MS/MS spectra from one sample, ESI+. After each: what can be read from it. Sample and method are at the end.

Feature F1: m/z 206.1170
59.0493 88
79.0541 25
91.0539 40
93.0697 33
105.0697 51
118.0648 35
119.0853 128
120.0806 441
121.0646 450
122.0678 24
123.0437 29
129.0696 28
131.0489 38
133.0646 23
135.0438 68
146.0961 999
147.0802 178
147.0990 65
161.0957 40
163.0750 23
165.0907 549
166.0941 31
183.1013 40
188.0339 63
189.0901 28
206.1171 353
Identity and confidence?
The ion is C12H16NO2+. Possibly formed in the source. (p = 0.99). RT = 2.4 min.
Peak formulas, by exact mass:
206.1171 C12H16NO2+ (precursor)
165.0907 C10H13O2+
161.0957 C11H13O+
147.0802 C10H11O+
146.0961 C10H12N+
135.0438 C8H7O2+
121.0646 C8H9O+
120.0806 C8H10N+
119.0853 C9H11+
105.0697 C8H9+
91.0539 C7H7+
59.0493 C3H7O+

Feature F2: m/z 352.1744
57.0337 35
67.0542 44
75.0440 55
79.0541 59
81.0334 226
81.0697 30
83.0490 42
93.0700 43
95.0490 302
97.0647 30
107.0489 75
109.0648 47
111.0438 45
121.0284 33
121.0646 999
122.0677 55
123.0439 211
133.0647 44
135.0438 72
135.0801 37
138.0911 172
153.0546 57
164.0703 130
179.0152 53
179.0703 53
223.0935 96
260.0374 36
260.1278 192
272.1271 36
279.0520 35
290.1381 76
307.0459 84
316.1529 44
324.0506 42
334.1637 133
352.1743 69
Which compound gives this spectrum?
Ion C18H26NO6+, likely [M+H]+ of C18H25NO6; structure open. Class: Phenols. (p = 0.91). RT = 2.4 min.
Peak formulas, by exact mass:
352.1743 C18H26NO6+ (precursor)
334.1637 C18H24NO5+
316.1529 C18H22NO4+
290.1381 C16H20NO4+
260.1278 C15H18NO3+
179.0703 C10H11O3+
164.0703 C9H10NO2+
153.0546 C8H9O3+
138.0911 C8H12NO+
135.0438 C8H7O2+
133.0647 C9H9O+
123.0439 C7H7O2+
121.0646 C8H9O+
111.0438 C6H7O2+
109.0648 C7H9O+
107.0489 C7H7O+
95.0490 C6H7O+
93.0700 C7H9+
83.0490 C5H7O+
81.0334 C5H5O+
79.0541 C6H7+
75.0440 C3H7O2+
67.0542 C5H7+
Candidates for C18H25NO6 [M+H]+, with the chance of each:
CC(O)C(O)C(O)C(O)C=CC=CC(=O)NCCc1ccc(O)cc1 (in silico) (21%)
none of these (79%)

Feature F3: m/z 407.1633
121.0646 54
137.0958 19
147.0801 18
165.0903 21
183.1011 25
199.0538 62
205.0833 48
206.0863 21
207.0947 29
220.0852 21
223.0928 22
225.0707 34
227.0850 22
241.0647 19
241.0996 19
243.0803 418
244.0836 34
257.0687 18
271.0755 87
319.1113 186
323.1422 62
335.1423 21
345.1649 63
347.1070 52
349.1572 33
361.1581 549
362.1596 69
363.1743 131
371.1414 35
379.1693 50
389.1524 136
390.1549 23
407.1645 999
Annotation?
The ion is best explained as C28H23O3+. RT = 2.4 min.
Peak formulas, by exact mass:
407.1645 C28H23O3+ (precursor)
389.1524 C28H21O2+
379.1693 C27H23O2+
371.1414 C28H19O+
363.1743 C27H23O+
361.1581 C27H21O+
349.1572 C26H21O+
347.1070 C25H15O2+
323.1422 C24H19O+
319.1113 C24H15O+
271.0755 C19H11O2+
243.0803 C18H11O+
121.0646 C8H9O+

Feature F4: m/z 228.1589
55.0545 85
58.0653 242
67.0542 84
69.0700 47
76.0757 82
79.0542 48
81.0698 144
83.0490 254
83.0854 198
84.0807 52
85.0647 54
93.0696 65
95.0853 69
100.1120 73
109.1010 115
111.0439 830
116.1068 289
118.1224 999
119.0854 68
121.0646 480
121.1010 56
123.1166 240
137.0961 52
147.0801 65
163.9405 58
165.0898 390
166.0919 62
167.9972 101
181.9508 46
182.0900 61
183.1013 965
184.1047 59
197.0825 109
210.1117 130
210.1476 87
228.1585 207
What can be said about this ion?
Ion C12H22NO3+, likely [M+H]+ of C12H21NO3; structure open. (p = 0.89). RT = 2.5 min.
Peak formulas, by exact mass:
228.1585 C12H22NO3+ (precursor)
210.1476 C12H20NO2+
183.1013 C10H15O3+
165.0898 C10H13O2+
147.0801 C10H11O+
137.0961 C9H13O+
123.1166 C9H15+
121.0646 C8H9O+
119.0854 C9H11+
118.1224 C6H16NO+
116.1068 C6H14NO+
111.0439 C6H7O2+
109.1010 C8H13+
100.1120 C6H14N+
95.0853 C7H11+
93.0696 C7H9+
85.0647 C5H9O+
84.0807 C5H10N+
83.0854 C6H11+
83.0490 C5H7O+
81.0698 C6H9+
79.0542 C6H7+
76.0757 C3H10NO+
69.0700 C5H9+
67.0542 C5H7+
58.0653 C3H8N+
55.0545 C4H7+

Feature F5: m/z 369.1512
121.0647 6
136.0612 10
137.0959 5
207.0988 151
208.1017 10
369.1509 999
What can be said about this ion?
The ion is C16H26NaO8+. (p = 0.97). RT = 2.5 min.
Peak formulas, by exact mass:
369.1509 C16H26NaO8+ (precursor)
207.0988 C10H16NaO3+

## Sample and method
Source: Alternaria
Acquired on: Q Exactive
Preparation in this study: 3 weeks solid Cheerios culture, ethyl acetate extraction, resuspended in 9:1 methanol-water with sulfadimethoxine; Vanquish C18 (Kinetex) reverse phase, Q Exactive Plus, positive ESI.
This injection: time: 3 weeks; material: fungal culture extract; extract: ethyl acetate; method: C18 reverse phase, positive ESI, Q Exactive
Study: Chemical and Genetic Fungal Diversity
Tags: LCMS, ALTERNARIA
